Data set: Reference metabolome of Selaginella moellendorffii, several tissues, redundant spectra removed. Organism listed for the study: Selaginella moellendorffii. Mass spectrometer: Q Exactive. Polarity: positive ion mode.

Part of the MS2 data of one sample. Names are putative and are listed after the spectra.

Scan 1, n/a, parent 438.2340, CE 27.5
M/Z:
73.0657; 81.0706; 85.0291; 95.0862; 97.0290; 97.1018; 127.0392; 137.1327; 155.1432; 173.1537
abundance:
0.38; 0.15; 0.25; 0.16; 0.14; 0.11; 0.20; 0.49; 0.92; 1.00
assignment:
C4H9O+; C6H9+; C4H5O2+; C7H11+; C5H5O2+; C7H13+; C6H7O3+; C10H17+; C10H19O+; C10H21O2+
Scan 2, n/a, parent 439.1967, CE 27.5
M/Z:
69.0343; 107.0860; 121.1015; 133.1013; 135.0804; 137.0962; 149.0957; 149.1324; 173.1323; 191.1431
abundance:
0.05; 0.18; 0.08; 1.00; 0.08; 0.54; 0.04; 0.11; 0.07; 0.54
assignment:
C4H5O+; C8H11+; C9H13+; C10H13+; C9H11O+; C9H13O+; C10H13O+; C11H17+; C13H17+; C13H19O+
Scan 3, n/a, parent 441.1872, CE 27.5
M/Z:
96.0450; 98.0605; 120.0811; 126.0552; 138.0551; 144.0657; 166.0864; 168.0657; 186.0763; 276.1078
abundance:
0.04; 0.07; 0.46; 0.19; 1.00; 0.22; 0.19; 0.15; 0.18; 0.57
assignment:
C5H6NO+; C5H8NO+; C8H10N+; C6H8NO2+; C7H8NO2+; C6H10NO3+; C9H12NO2+; C8H10NO3+; C8H12NO4+; C11H18NO7+ loss of C9H11NO2
Scan 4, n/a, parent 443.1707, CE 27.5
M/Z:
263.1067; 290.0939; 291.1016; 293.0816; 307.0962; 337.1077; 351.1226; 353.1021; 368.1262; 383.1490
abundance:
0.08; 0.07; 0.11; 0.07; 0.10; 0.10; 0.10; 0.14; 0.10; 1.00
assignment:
C18H15O2+ loss of C6H12O6; -; C19H15O3+ loss of C5H12O5; C18H13O4+ loss of C6H14O4; C19H15O4+ loss of C5H12O4; C20H17O5+ loss of C4H10O3; C21H19O5+ loss of C3H8O3; C20H17O6+ loss of C4H10O2; C21H20O6+•; C22H23O6+ loss of C2H4O2
Scan 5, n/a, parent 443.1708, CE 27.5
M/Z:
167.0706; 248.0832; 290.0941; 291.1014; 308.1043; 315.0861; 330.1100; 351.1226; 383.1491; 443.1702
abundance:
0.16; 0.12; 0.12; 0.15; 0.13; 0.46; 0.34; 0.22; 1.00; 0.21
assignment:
C9H11O3+; C17H12O2+•; C19H14O3+•; C19H15O3+ loss of C5H12O5; C19H16O4+•; C17H15O6+ loss of C7H12O2; C18H18O6+•; C21H19O5+ loss of C3H8O3; C22H23O6+ loss of C2H4O2; C24H27O8+ precursor
Scan 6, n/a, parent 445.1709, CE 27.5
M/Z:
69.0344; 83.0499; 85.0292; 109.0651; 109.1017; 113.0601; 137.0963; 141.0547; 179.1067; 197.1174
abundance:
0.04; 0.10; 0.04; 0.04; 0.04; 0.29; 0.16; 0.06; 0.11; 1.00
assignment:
-; C5H7O+; C4H5O2+; C7H9O+; -; C6H9O2+; C9H13O+; C7H9O3+; C11H15O2+; C11H17O3+
Scan 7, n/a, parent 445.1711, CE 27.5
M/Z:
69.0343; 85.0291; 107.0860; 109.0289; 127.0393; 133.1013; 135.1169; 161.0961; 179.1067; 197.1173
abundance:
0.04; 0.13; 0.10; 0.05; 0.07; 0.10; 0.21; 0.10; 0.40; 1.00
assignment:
C4H5O+; C4H5O2+; C8H11+; C6H5O2+; C6H7O3+; C10H13+; C10H15+; C11H13O+; C11H15O2+; C11H17O3+
Scan 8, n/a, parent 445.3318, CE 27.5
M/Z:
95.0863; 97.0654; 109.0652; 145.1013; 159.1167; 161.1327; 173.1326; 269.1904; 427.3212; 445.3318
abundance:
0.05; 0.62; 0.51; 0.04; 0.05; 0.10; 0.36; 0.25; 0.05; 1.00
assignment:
C7H11+; C6H9O+; C7H9O+; C11H13+; C12H15+; C12H17+; C13H17+; C19H25O+ loss of C9H20O3; C28H43O3+ loss of H2O; C28H45O4+ precursor
Scan 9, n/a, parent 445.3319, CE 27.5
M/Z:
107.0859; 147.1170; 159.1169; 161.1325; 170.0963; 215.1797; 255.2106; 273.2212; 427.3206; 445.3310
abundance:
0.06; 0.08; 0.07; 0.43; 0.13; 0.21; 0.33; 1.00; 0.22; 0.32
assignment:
C8H11+; C11H15+; C12H15+; C12H17+; -; C16H23+; C19H27+ loss of C9H18O4; C19H29O+ loss of C9H16O3; C28H43O3+ loss of H2O; C28H45O4+ precursor
Scan 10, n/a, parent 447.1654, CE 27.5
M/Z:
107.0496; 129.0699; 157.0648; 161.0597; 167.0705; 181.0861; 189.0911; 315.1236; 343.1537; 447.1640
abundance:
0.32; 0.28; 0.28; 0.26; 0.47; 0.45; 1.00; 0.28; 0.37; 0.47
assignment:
C7H7O+; C10H9+; C11H9O+; C10H9O2+; C9H11O3+; C10H13O3+; C12H13O2+; C18H19O5+ loss of C5H8O4; C20H23O5+ loss of C3H4O4; C23H27O9+ precursor
Scan 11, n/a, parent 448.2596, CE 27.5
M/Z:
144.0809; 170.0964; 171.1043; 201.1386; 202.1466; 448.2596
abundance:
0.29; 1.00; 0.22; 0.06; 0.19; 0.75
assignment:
C10H10N+; C12H12N+; C12H13N+•; C13H17N2+; C13H18N2+•; C27H34N3O3+ precursor
Scan 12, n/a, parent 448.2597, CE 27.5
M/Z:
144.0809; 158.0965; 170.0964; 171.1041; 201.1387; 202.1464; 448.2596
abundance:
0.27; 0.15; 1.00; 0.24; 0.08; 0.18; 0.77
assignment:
C10H10N+; C11H12N+; C12H12N+; C12H13N+•; C13H17N2+; C13H18N2+•; C27H34N3O3+ precursor

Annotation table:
1 (438.2340): Likely formula C19H32O10 ([M+NH4]+, ion C19H36NO10+).
2 (439.1967): Ion formula C22H31O9+; adduct and structure open. Confidence 0.94.
3 (441.1872): Likely formula C20H28N2O9 ([M+H]+, ion C20H29N2O9+).
4 (443.1707): Likely formula C24H26O8 ([M+H]+, ion C24H27O8+).
5 (443.1708): Ion formula C24H27O8+; adduct and structure open. Confidence 0.93.
6 (445.1709): Likely formula C20H28O11 ([M+H]+, ion C20H29O11+). Confidence 0.96.
7 (445.1711): Likely formula C20H28O11 ([M+H]+, ion C20H29O11+). Confidence 0.98.
Ranked candidates for C20H28O11 [M+H]+: CC1(C)CC(OC2OC(COC(=O)CC(=O)O)C(O)C(O)C2O)CC2(C)OC(=O)C=C12 (in silico) 0.11 | other 0.89
8 (445.3318): Ion formula C28H45O4+; adduct and structure open. Likely class: Steroids and steroid derivatives. Confidence 0.99.
9 (445.3319): Ion formula C28H45O4+; adduct and structure open. Confidence 1.00.
10 (447.1654): Ion formula C23H27O9+; adduct and structure open.
11 (448.2596): Ion formula C27H34N3O3+; adduct and structure open. Confidence 1.00.
12 (448.2597): Ion formula C27H34N3O3+; adduct and structure open.
